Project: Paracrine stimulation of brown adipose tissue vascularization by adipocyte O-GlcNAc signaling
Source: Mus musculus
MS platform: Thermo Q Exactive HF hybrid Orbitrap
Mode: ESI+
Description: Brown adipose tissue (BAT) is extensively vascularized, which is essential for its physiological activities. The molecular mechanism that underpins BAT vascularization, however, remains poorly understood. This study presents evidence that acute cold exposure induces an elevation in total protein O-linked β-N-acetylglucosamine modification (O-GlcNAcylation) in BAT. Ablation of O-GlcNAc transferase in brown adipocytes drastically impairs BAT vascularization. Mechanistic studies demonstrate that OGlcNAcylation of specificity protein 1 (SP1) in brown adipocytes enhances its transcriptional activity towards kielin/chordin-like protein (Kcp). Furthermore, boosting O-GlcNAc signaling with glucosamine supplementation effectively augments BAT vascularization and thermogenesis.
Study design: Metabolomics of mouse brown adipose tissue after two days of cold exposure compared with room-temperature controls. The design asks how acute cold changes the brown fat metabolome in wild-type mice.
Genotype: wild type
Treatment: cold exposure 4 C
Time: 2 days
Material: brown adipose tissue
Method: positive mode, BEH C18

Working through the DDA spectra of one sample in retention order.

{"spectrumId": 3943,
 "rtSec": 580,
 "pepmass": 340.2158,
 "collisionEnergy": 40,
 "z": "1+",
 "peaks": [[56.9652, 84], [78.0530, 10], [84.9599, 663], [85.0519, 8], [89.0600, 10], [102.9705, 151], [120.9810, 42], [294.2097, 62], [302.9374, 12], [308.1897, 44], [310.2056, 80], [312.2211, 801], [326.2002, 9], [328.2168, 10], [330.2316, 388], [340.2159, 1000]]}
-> Unassigned.

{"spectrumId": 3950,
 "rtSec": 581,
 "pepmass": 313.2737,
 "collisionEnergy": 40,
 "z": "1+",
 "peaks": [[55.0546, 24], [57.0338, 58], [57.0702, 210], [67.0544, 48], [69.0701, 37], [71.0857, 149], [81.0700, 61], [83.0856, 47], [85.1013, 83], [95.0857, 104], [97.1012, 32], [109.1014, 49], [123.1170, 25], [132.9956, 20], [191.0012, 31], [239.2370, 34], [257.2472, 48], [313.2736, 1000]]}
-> Composition C19H37O3+; not identified further. Class: Glycerolipids. Confidence 1.00.
Annotated peaks: 55.0546 C4H7+ | 57.0338 C3H5O+ | 57.0702 C4H9+ | 67.0544 C5H7+ | 69.0701 C5H9+ | 71.0857 C5H11+ | 81.0700 C6H9+ | 83.0856 C6H11+ | 85.1013 C6H13+ | 95.0857 C7H11+ | 97.1012 C7H13+ | 109.1014 C8H13+ | 123.1170 C9H15+ (loss of C10H22O3) | 239.2370 C16H31O+ (loss of C3H6O2) | 257.2472 C16H33O2+ (loss of C3H4O) | 313.2736 C19H37O3+ (precursor)

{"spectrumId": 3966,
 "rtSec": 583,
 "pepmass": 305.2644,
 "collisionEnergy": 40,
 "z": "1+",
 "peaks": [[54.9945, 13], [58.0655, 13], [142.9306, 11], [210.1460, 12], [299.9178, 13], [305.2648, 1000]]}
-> Unknown.

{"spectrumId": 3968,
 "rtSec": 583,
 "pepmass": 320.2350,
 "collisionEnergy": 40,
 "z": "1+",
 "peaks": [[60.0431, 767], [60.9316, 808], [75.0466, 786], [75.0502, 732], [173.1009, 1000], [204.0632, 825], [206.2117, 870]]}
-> Unassigned.

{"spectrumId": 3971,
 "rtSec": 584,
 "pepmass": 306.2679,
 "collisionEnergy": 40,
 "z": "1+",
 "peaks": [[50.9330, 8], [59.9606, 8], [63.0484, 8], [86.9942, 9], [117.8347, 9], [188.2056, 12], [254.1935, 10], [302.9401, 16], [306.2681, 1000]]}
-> Not annotated.

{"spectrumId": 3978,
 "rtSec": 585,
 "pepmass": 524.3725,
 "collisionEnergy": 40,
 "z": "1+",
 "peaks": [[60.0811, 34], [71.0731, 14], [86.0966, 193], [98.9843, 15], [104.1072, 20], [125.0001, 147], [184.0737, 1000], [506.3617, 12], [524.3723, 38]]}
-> Composition C26H55NO7P+; not identified further. Class: Glycerophospholipids. Confidence 1.00.
Annotated peaks: 86.0966 C5H12N+ | 125.0001 C2H6O4P+ | 184.0737 C5H15NO4P+ | 524.3723 C26H55NO7P+ (precursor)

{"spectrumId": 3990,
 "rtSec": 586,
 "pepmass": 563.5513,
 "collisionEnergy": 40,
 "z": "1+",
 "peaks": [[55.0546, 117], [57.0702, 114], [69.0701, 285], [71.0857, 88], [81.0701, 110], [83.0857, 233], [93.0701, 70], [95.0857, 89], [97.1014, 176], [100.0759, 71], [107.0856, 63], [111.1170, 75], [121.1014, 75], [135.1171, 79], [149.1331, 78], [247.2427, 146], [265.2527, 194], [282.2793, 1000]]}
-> Composition C36H71N2O2+; not identified further. Class: Fatty Acyls. Confidence 1.00.
Annotated peaks: 55.0546 C4H7+ | 57.0702 C4H9+ | 69.0701 C5H9+ | 71.0857 C5H11+ | 81.0701 C6H9+ | 83.0857 C6H11+ | 93.0701 C7H9+ | 95.0857 C7H11+ | 97.1014 C7H13+ | 100.0759 C5H10NO+ | 107.0856 C8H11+ | 111.1170 C8H15+ | 121.1014 C9H13+ | 135.1171 C10H15+ | 149.1331 C11H17+ | 247.2427 C18H31+ | 265.2527 C18H33O+ | 282.2793 C18H36NO+

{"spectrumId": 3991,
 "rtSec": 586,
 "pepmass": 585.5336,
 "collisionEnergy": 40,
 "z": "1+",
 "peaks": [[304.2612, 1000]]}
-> Composition C36H70N2NaO2+; not identified further. This ion alone may not settle the call. Confidence 0.98.
Annotated peaks: 304.2612 C18H35NNaO+

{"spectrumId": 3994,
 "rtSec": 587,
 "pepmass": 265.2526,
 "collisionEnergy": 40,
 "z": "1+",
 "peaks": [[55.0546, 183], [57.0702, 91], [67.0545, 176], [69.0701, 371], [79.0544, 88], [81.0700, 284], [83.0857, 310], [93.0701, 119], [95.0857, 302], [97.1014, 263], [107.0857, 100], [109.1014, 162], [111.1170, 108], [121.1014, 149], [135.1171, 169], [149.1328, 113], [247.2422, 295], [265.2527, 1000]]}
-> Composition C18H33O+; not identified further. Class: Fatty Acyls. Confidence 1.00.
Annotated peaks: 55.0546 C4H7+ | 57.0702 C4H9+ | 67.0545 C5H7+ (loss of C13H26O) | 69.0701 C5H9+ (loss of C13H24O) | 79.0544 C6H7+ (loss of C12H26O) | 81.0700 C6H9+ (loss of C12H24O) | 83.0857 C6H11+ (loss of C12H22O) | 93.0701 C7H9+ (loss of C11H24O) | 95.0857 C7H11+ (loss of C11H22O) | 97.1014 C7H13+ (loss of C11H20O) | 107.0857 C8H11+ (loss of C10H22O) | 109.1014 C8H13+ (loss of C10H20O) | 111.1170 C8H15+ (loss of C10H18O) | 121.1014 C9H13+ (loss of C9H20O) | 135.1171 C10H15+ (loss of C8H18O) | 149.1328 C11H17+ (loss of C7H16O) | 247.2422 C18H31+ (loss of H2O) | 265.2527 C18H33O+ (precursor)

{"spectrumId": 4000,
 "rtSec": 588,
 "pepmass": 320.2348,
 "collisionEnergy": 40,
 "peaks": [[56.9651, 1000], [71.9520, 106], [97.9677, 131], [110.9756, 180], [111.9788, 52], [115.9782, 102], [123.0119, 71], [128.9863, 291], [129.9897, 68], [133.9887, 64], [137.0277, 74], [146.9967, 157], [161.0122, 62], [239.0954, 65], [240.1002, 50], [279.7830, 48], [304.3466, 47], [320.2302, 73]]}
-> Unassigned.

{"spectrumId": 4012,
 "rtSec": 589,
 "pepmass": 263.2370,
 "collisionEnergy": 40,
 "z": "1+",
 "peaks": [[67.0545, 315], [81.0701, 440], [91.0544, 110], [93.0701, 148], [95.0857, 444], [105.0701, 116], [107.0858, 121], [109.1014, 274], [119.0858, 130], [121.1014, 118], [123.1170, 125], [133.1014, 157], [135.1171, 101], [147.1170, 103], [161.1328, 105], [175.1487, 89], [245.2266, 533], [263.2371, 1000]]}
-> Composition C18H31O+; not identified further. Class: Fatty Acyls. Confidence 1.00.
Annotated peaks: 67.0545 C5H7+ (loss of C13H24O) | 81.0701 C6H9+ (loss of C12H22O) | 91.0544 C7H7+ (loss of C11H24O) | 93.0701 C7H9+ (loss of C11H22O) | 95.0857 C7H11+ (loss of C11H20O) | 105.0701 C8H9+ (loss of C10H22O) | 107.0858 C8H11+ (loss of C10H20O) | 109.1014 C8H13+ (loss of C10H18O) | 119.0858 C9H11+ (loss of C9H20O) | 121.1014 C9H13+ (loss of C9H18O) | 123.1170 C9H15+ (loss of C9H16O) | 133.1014 C10H13+ (loss of C8H18O) | 135.1171 C10H15+ (loss of C8H16O) | 147.1170 C11H15+ (loss of C7H16O) | 161.1328 C12H17+ (loss of C6H14O) | 175.1487 C13H19+ (loss of C5H12O) | 245.2266 C18H29+ (loss of H2O) | 263.2371 C18H31O+ (precursor)

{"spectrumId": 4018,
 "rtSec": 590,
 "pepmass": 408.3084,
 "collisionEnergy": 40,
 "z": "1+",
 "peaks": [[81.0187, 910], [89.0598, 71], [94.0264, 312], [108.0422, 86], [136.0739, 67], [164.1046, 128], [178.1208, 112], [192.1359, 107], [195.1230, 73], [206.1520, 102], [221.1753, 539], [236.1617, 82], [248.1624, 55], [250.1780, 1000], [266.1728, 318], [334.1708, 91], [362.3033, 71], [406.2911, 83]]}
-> Unassigned.
